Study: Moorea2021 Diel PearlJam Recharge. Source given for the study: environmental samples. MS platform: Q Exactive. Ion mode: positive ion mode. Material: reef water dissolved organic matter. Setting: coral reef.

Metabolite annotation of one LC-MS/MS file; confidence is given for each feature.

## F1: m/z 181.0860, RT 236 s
79.0546; 9 = C6H7+
83.0495; 7 = C5H7O+ (loss of C5H6O2)
93.0700; 25 = C7H9+ (loss of C3H4O3)
95.0492; 35 = C6H7O+ (loss of C4H6O2)
97.0651; 7 = C6H9O+ (loss of C4H4O2)
99.0442; 38 = C5H7O2+ (loss of C5H6O)
107.0857; 16 = C8H11+ (loss of C2H2O3)
111.0805; 15 = C7H11O+ (loss of C3H2O2)
117.0701; 11 = C9H9+ (loss of CH2O2 + H2O)
121.0649; 17 = C8H9O+ (loss of C2H4O2)
121.1013; 7
123.0444; 7 = C7H7O2+ (loss of C3H6O)
123.0806; 10 = C8H11O+ (loss of C2H2O2)
135.0806; 66 = C9H11O+ (loss of CH2O2)
139.0755; 13 = C8H11O2+ (loss of C2H2O)
153.0912; 18 = C9H13O2+ (loss of CO)
163.0756; 58 = C10H11O2+ (loss of H2O)
181.0856; 100 = C10H13O3+ precursor
What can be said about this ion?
Composition C10H13O3+; not identified further. May be an in-source fragment. Estimated probability 1.00.

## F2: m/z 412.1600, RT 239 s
229.1226; 18 = C15H17O2+
241.1233; 20 = C16H17O2+
285.1125; 33 = C17H17O4+
303.1232; 26 = C17H19O5+
313.1075; 43 = C18H17O5+ (loss of CH9NO4)
313.1440; 37
331.1179; 64 = C18H19O6+ (loss of CH7NO3)
331.1550; 36
341.1395; 18
349.1293; 51 = C18H21O7+ (loss of CH5NO2)
359.1128; 61 = C19H19O7+ (loss of 2 H2O + NH3)
359.1506; 51
377.1239; 100 = C19H21O8+ (loss of H2O + NH3)
377.1620; 52
394.1502; 25 = C19H24NO8+ (loss of H2O)
395.1309; 73
395.1740; 20
412.1602; 21 = C19H26NO9+ precursor
What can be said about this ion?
Composition C19H26NO9+; not identified further. Estimated probability 0.99.

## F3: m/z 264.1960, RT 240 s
93.0702; 1 = C7H9+
98.0965; 10 = C6H12N+
105.0701; 1 = C8H9+
107.0856; 8 = C8H11+
121.1013; 26 = C9H13+
123.1169; 4 = C9H15+
124.1122; 13 = C8H14N+
125.0961; 1
149.0963; 7 = C10H13O+
167.1068; 7 = C10H15O2+ (loss of C6H11N)
204.0842; 1
220.2066; 4 = C15H26N+ (loss of CO2)
232.0962; 1
232.1443; 1
246.1131; 1
246.1495; 1
246.1858; 2 = C16H24NO+ (loss of H2O)
264.1960; 100 = C16H26NO2+ precursor
Identity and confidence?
Composition C16H26NO2+; not identified further. Estimated probability 1.00.

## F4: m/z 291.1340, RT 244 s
95.0494; 2
122.0602; 2
124.0759; 43 = C7H10NO+
136.0759; 4 = C8H10NO+
157.1011; 2
200.1076; 6 = C13H14NO+ (loss of C2H5NO3)
202.1221; 4 = C13H16NO+ (loss of C2H3NO3)
212.1069; 3
217.0972; 4 = C12H13N2O2+ (loss of C3H6O2)
228.1032; 6
230.1196; 3
245.1290; 82 = C14H17N2O2+ (loss of CH2O2)
246.1127; 11 = C14H16NO3+ (loss of CH3NO)
247.1457; 7
273.1240; 28 = C15H17N2O3+ (loss of H2O)
273.1532; 2
274.1072; 11 = C15H16NO4+ (loss of NH3)
291.1341; 100 = C15H19N2O4+ precursor
Which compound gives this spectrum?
Composition C15H19N2O4+; not identified further. Estimated probability 1.00.

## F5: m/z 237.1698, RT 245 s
99.0440; 3
101.0599; 6 = C5H9O2+
103.0755; 100 = C5H11O2+
109.0654; 3
117.0913; 11 = C6H13O2+
121.0863; 3
124.0757; 5
131.0856; 3
135.0804; 3
149.0233; 3
149.0963; 4 = C10H13O+ (loss of CH12O4)
161.1172; 7 = C8H17O3+ (loss of C3H8O2)
177.0909; 5
191.0693; 3
191.1065; 3
192.1016; 4
205.1044; 5
219.1017; 5
Which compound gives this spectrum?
Ion C11H25O5+, likely [M+H]+ of C11H24O5; structure open. Class: Organooxygen compounds. Estimated probability 0.97.

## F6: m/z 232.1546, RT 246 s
95.0492; 9 = C6H7O+
99.0443; 9 = C5H7O2+
107.0854; 11 = C8H11+
109.0648; 10 = C7H9O+
109.1014; 15 = C8H13+
111.0805; 11 = C7H11O+
133.1016; 21 = C10H13+ (loss of CH9NO4)
151.1121; 48 = C10H15O+ (loss of CH7NO3)
155.0705; 23 = C8H11O3+ (loss of C3H11NO)
161.0963; 9 = C11H13O+ (loss of H9NO3)
168.0656; 13
168.1383; 9 = C10H18NO+ (loss of CH2O2 + H2O)
169.1230; 16 = C10H17O2+ (loss of CH5NO2)
179.1072; 29 = C11H15O2+ (loss of 2 H2O + NH3)
196.1334; 68 = C11H18NO2+ (loss of 2 H2O)
197.1174; 33 = C11H17O3+ (loss of H2O + NH3)
214.1438; 100 = C11H20NO3+ (loss of H2O)
215.1295; 21
What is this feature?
Composition C11H22NO4+; not identified further. Estimated probability 1.00.

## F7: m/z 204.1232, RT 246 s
79.0544; 7 = C6H7+
81.0702; 21 = C6H9+
95.0857; 20 = C7H11+
101.0235; 3
105.0700; 10 = C8H9+ (loss of CH9NO4)
109.0651; 4
123.0806; 100 = C8H11O+ (loss of CH7NO3)
126.0915; 4
127.0951; 6
141.0911; 42 = C8H13O2+ (loss of CH5NO2)
151.0756; 37 = C9H11O2+ (loss of 2 H2O + NH3)
169.0861; 45 = C9H13O3+ (loss of H2O + NH3)
187.0967; 83 = C9H15O4+ (loss of NH3)
Best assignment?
Composition C9H18NO4+; not identified further. Estimated probability 1.00.

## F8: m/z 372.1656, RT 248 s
87.0443; 3
89.0599; 29 = C4H9O2+
117.0548; 100 = C5H9O3+
133.0861; 20 = C6H13O3+
161.0812; 9 = C7H13O4+
177.1125; 4 = C8H17O4+
245.1180; 2
273.1123; 2
291.1234; 4
309.1342; 2
319.1181; 4
319.1543; 2
337.1290; 7 = C17H21O7+ (loss of H2O + NH3)
355.1405; 3
355.1974; 10
Identity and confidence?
Ion C17H26NO8+, likely [M+NH4]+ of C17H22O8; structure open. Estimated probability 0.89.

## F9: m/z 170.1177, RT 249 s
79.0544; 42 = C6H7+ (loss of C3H9NO2)
81.0701; 13 = C6H9+ (loss of C3H7NO2)
83.0857; 51 = C6H11+ (loss of C3H5NO2)
86.0601; 12 = C4H8NO+ (loss of C5H8O)
93.0699; 18 = C7H9+ (loss of C2H7NO2)
97.1012; 100 = C7H13+ (loss of C2H3NO2)
100.0757; 6 = C5H10NO+ (loss of C4H6O)
100.1121; 13 = C6H14N+ (loss of C3H2O2)
107.0855; 96 = C8H11+ (loss of CH5NO2)
109.1012; 10 = C8H13+ (loss of CH3NO2)
111.0804; 5 = C7H11O+ (loss of C2H5NO)
124.1121; 50 = C8H14N+ (loss of CH2O2)
125.0961; 92 = C8H13O+ (loss of CH3NO)
135.0804; 44 = C9H11O+ (loss of H2O + NH3)
142.1227; 31 = C8H16NO+ (loss of CO)
152.1070; 17 = C9H14NO+ (loss of H2O)
153.0910; 19 = C9H13O2+ (loss of NH3)
170.1176; 62 = C9H16NO2+ precursor
Which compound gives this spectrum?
Composition C9H16NO2+; not identified further. Estimated probability 1.00.

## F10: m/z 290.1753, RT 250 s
98.0966; 22 = C6H12N+
114.0914; 3 = C6H12NO+
117.0700; 16 = C9H9+
126.0915; 47 = C7H12NO+
137.0597; 2
138.1280; 2
145.0649; 16 = C10H9O+
147.0809; 1
166.1227; 2 = C10H16NO+
177.0912; 50 = C11H13O2+
237.1128; 1
255.1235; 1
290.1756; 100 = C17H24NO3+ precursor
Annotation?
Composition C17H24NO3+; not identified further. Estimated probability 0.99.

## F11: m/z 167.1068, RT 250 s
79.0545; 25 = C6H7+ (loss of C4H8O2)
81.0701; 34 = C6H9+ (loss of C4H6O2)
84.9599; 23
85.0650; 46 = C5H9O+ (loss of C5H6O)
91.0543; 17 = C7H7+ (loss of C3H8O2)
93.0700; 20 = C7H9+ (loss of C3H6O2)
95.0856; 20 = C7H11+ (loss of C3H4O2)
97.0649; 7 = C6H9O+ (loss of C4H6O)
97.1013; 16 = C7H13+ (loss of C3H2O2)
105.0700; 10 = C8H9+ (loss of C2H6O2)
107.0856; 80 = C8H11+ (loss of C2H4O2)
109.0649; 100 = C7H9O+ (loss of C3H6O)
121.1012; 34 = C9H13+ (loss of CH2O2)
123.0805; 46 = C8H11O+ (loss of C2H4O)
125.0961; 37 = C8H13O+ (loss of C2H2O)
131.0856; 36 = C10H11+ (loss of 2 H2O)
149.0962; 36 = C10H13O+ (loss of H2O)
167.1068; 52 = C10H15O2+ precursor
Best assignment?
Composition C10H15O2+; not identified further. Estimated probability 1.00.

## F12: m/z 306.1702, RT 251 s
96.0808; 3 = C6H10N+
98.0965; 24 = C6H12N+
109.0286; 6 = C6H5O2+
111.0442; 5 = C6H7O2+
114.0914; 8 = C6H12NO+
126.0914; 45 = C7H12NO+
165.0911; 3 = C10H13O2+
175.0755; 44 = C11H11O2+
180.1388; 2 = C11H18NO+
182.1177; 13 = C10H16NO2+
193.0855; 8 = C11H13O3+
196.1336; 3 = C11H18NO2+
207.1384; 2 = C13H19O2+ (loss of C4H5NO2)
232.1327; 2 = C14H18NO2+ (loss of C3H6O2)
274.1079; 2
288.1258; 2
288.1609; 4
306.1710; 100 = C17H24NO4+ precursor
Best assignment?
Composition C17H24NO4+; not identified further. Estimated probability 0.95.
